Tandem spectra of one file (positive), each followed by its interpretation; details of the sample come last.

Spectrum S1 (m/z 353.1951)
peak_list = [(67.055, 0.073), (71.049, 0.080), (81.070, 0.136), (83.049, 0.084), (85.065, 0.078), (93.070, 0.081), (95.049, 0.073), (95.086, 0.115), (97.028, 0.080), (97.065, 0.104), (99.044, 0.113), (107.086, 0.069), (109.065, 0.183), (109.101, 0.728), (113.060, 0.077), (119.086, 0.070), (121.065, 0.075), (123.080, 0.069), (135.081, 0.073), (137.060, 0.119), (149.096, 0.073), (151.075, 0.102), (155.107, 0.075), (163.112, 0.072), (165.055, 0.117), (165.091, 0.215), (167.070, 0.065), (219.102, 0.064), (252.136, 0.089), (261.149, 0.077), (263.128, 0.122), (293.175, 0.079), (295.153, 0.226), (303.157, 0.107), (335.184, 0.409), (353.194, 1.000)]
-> Fragments: 335.184 C19H27O5+, 295.153 C16H23O5+, 109.101 C8H13+. Tentative composition C19H29O6+. (p = 0.82). It comes off at 2.7 min.

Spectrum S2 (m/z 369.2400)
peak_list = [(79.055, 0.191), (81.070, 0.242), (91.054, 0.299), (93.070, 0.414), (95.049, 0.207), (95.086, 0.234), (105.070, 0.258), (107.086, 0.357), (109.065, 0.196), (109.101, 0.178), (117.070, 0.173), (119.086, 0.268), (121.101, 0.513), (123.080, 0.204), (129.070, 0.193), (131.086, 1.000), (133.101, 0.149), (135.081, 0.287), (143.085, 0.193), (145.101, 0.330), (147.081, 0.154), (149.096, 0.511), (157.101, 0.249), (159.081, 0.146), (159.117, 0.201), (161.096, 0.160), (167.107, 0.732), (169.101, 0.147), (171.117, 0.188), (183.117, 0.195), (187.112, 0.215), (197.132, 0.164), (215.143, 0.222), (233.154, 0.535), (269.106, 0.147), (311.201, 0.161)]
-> Composition C24H33O3+; not identified further. (p = 0.93). It comes off at 3.1 min.

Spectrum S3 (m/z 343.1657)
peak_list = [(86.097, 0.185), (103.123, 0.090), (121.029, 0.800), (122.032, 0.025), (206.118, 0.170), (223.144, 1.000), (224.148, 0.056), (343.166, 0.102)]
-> Assigned ions: 223.144 C12H19N2O2+, 121.029 C7H5O2+. Ion C19H23N2O4+, likely [M+H]+ of C19H22N2O4; structure open. (p = 0.91). It comes off at 2.3 min.
Possible structures for C19H22N2O4 [M+H]+ (probability): CC(C)(CNC(=O)c1ccccc1O)CNC(=O)c1ccccc1O 42% | 2-hydroxy-N-[5-[(2-hydroxybenzoyl)amino]pentyl]benzamide, O=C(NCCCCCNC(=O)c1ccccc1O)c1ccccc1O 21% | other 37%

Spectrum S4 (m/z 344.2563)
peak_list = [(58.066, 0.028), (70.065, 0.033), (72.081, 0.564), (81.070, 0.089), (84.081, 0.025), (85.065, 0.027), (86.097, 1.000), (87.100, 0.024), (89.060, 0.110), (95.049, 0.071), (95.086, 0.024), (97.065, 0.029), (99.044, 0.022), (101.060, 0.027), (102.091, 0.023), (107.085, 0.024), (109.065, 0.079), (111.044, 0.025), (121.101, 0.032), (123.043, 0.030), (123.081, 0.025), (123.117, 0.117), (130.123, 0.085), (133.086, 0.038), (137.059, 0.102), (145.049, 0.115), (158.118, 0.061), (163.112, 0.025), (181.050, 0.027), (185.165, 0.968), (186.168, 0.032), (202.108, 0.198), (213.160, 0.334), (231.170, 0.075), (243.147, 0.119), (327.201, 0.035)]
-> Ion C17H34N3O4+, likely [M+H]+ of C17H33N3O4; structure open. (p = 0.97). It comes off at 2.1 min.

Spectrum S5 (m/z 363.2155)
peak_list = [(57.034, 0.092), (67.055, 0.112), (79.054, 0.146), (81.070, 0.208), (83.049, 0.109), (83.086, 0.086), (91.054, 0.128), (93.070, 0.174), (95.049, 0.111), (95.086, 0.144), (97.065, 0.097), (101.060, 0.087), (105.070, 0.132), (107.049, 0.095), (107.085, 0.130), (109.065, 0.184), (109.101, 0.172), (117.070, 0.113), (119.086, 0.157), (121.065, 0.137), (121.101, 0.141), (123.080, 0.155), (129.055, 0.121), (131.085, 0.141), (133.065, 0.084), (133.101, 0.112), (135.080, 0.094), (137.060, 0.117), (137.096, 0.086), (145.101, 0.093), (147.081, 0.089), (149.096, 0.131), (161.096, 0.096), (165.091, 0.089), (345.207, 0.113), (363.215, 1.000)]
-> Ion C19H32NaO5+, likely [M+Na]+ of C19H32O5; structure open. This ion alone may not settle the call. (p = 0.91). It comes off at 3.1 min.

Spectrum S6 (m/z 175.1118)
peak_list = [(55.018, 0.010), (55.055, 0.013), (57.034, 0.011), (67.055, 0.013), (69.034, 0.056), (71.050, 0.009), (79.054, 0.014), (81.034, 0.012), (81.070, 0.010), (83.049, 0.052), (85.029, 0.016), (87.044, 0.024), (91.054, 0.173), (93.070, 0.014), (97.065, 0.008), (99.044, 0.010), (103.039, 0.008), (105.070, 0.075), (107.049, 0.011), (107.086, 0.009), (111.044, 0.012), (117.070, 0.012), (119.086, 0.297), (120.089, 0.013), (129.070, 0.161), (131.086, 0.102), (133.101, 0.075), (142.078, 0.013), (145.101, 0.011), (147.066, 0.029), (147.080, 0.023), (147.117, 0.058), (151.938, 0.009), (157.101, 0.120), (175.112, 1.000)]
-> Fragment formulas: 157.101 C12H13+, 131.086 C10H11+, 129.070 C10H9+, 119.086 C9H11+, 105.070 C8H9+, 91.054 C7H7+. Composition C12H15O+; not identified further. (p = 1.00). It comes off at 3.3 min.

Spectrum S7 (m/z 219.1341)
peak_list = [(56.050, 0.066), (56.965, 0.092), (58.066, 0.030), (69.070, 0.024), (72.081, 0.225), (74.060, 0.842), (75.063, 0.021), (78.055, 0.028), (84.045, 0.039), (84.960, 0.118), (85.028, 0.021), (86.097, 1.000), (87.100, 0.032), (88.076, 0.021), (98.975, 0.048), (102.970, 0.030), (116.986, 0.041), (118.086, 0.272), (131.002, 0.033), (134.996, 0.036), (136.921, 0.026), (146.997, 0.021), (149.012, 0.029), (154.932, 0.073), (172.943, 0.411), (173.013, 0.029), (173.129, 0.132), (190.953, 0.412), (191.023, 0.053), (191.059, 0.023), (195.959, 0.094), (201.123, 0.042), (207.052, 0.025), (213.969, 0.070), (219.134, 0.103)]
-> Assigned ions: 173.129 C8H17N2O2+, 118.086 C5H12NO2+, 86.097 C5H12N+, 74.060 C3H8NO+, 72.081 C4H10N+, 56.050 C3H6N+. Ion C9H19N2O4+, likely [M+H]+ of C9H18N2O4; structure open. Class: Carboxylic acids and derivatives. (p = 0.93). It comes off at 0.4 min.

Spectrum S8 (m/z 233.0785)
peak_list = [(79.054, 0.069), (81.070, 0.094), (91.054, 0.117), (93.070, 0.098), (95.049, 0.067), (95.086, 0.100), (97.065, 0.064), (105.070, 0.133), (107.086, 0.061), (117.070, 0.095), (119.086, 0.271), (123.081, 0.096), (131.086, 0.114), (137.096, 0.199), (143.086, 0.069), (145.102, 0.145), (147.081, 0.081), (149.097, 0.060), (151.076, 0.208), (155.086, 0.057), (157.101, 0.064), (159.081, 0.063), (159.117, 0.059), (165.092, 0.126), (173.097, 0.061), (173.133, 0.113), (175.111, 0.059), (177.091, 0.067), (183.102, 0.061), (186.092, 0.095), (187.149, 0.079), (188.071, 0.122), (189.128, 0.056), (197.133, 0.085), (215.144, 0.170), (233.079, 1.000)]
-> Main product ions: 151.076 C9H11O2+, 137.096 C9H13O+, 119.086 C9H11+. Ion C11H14NaO4+, likely [M+Na]+ of C11H14O4; structure open. (p = 0.90). It comes off at 2.5 min.

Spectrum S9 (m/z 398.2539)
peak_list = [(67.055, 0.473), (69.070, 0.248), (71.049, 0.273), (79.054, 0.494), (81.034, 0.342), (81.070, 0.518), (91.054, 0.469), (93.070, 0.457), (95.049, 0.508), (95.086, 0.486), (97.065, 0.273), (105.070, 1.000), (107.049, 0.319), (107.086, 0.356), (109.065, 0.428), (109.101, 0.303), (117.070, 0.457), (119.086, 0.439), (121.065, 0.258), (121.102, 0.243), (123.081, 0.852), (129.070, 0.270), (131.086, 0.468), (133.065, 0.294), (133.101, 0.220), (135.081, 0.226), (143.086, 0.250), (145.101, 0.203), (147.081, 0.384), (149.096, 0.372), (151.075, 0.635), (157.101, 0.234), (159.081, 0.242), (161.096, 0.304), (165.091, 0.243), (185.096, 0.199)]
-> Main product ions: 151.075 C9H11O2+, 123.081 C8H11O+, 105.070 C8H9+, 95.049 C6H7O+, 81.070 C6H9+, 79.054 C6H7+. Ion C21H36NO6+, likely [M+NH4]+ of C21H32O6; structure open. (p = 0.99). It comes off at 3.4 min.

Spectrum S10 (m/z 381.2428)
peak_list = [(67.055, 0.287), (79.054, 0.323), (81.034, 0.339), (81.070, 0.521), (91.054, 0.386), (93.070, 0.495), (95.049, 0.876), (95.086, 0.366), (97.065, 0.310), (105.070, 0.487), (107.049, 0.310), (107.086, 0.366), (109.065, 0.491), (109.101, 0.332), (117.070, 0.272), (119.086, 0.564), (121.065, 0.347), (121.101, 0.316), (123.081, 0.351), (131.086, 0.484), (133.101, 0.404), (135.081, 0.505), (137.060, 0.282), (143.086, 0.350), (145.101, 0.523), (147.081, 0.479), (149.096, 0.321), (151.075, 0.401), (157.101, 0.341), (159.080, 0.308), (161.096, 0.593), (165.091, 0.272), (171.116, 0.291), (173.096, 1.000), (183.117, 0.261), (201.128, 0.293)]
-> Composition C25H33O3+; not identified further. Class: Prenol lipids. (p = 0.99). It comes off at 3.1 min.

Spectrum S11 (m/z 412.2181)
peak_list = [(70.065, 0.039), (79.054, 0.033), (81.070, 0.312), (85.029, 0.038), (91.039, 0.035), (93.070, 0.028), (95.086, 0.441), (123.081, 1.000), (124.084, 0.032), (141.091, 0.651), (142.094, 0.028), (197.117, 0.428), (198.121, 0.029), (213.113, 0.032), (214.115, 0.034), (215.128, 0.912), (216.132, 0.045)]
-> Assigned ions: 215.128 C11H19O4+, 141.091 C8H13O2+, 123.081 C8H11O+, 95.086 C7H11+. Composition C17H34NO10+; not identified further. (p = 0.99). It comes off at 1.7 min.

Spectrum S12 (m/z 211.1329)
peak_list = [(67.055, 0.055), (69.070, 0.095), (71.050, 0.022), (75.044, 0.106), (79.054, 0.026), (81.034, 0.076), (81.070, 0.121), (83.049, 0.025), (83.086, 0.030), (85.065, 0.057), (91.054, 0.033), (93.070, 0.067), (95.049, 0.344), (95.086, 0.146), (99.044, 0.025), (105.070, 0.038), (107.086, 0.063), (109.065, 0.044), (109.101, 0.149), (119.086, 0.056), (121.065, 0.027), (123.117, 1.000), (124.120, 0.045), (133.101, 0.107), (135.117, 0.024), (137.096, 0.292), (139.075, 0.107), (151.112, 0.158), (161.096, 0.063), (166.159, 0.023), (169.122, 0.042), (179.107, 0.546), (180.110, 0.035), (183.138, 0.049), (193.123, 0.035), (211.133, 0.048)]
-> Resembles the [M+H]+ spectrum of Methyl jasmonate (CCC=CCC1C(=O)CCC1CC(=O)OC, m/z 225.1485); the precursor differs by -CH2. Ion C12H19O3+, neutral C12H18O3. The scaffold is a hypothesis. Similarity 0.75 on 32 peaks. It comes off at 2.8 min.

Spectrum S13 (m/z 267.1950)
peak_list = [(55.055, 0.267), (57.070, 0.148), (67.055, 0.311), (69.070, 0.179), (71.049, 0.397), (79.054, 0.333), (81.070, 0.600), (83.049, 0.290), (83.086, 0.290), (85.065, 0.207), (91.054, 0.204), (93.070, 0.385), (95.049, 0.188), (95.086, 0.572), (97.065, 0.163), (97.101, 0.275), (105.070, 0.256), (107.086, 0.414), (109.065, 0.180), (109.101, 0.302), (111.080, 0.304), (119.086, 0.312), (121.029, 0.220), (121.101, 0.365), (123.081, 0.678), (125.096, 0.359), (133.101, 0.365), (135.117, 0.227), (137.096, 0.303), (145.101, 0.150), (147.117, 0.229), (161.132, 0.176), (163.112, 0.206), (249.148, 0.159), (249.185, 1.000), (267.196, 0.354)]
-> Assigned ions: 249.185 C16H25O2+, 123.081 C8H11O+. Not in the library, but it fragments like FA 18:3;O offset by -28.0313 = -C2H4. So [M+H]+ of C16H26O3. Most simply C2H4 fewer (chain two carbons shorter), position undetermined. Treat the relationship as a lead only. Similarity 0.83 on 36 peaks. It comes off at 2.6 min.

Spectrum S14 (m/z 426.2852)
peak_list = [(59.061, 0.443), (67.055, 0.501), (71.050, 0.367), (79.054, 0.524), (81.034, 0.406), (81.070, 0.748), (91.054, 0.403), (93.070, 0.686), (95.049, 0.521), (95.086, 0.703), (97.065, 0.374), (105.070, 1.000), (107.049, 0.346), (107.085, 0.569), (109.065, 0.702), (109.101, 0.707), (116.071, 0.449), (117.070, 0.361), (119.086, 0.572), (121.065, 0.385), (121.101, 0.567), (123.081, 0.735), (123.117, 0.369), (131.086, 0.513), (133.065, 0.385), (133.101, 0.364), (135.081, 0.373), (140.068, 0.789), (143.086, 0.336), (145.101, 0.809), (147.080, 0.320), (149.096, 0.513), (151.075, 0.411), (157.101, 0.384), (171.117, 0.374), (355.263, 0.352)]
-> Composition C23H40NO6+; not identified further. (p = 1.00). It comes off at 3.4 min.

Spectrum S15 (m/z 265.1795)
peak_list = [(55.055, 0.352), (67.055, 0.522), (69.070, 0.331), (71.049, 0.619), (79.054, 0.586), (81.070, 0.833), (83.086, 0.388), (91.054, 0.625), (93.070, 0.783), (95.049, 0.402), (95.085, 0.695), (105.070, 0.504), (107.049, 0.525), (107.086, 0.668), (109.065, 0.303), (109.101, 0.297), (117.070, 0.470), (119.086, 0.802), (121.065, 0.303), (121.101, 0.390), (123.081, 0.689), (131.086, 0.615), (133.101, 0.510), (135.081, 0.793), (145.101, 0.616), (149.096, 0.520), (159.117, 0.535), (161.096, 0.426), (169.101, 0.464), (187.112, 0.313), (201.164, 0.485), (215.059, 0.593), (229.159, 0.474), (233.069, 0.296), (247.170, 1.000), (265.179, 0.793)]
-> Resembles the [M+H-H2O]+ spectrum of FA 18:3;O2 (m/z 293.2111); the precursor differs by -C2H4. That gives C16H25O3+. Treat the relationship as a lead only. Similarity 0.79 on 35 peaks. It comes off at 3.1 min.

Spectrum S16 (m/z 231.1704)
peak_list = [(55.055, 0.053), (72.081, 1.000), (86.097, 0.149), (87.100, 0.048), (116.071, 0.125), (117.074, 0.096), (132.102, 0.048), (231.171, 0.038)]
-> Marker ions: 86.097 leucine/isoleucine immonium, 72.081 valine immonium. C11H22N2O3, seen as [M+H]+. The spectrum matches ValylIsoleucine, CCC(C)C(NC(=O)C(N)C(C)C)C(=O)O (MSI level 2). Regioisomers cannot be ruled out by MS2. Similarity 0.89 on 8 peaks. It comes off at 1.0 min.

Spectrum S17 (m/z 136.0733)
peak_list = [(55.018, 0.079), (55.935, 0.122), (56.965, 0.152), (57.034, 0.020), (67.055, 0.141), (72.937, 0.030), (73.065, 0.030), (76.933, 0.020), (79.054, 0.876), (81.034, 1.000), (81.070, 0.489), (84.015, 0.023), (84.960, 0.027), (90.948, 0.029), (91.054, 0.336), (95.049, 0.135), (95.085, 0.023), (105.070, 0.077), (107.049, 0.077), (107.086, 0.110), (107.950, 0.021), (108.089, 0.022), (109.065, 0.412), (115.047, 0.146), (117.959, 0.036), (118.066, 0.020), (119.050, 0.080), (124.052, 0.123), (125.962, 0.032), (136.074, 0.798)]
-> Composition C6H11NNaO+; not identified further. This ion alone may not settle the call. (p = 0.98). It comes off at 0.9 min.

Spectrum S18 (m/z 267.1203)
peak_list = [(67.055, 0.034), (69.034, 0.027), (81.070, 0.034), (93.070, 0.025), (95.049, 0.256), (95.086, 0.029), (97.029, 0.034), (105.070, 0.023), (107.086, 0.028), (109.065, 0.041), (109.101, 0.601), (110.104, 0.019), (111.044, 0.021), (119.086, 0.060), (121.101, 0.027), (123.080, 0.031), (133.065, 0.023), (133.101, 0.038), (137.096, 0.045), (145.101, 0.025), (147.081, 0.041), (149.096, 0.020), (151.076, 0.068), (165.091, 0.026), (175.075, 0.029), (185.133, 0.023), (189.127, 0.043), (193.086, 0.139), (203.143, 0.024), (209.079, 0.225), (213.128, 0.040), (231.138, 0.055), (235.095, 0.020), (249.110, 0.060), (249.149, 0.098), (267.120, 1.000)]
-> Peaks explained: 109.101 C8H13+, 95.049 C6H7O+. Ion C12H20NaO5+, likely [M+Na]+ of C12H20O5; structure open. (p = 0.97). It comes off at 2.4 min.

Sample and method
Source given for the study: environmental samples
Instrument: Q Exactive
Preparation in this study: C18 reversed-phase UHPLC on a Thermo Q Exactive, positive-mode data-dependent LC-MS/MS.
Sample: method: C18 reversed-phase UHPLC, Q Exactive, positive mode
Title: EMP 500 Metabolomics
Repository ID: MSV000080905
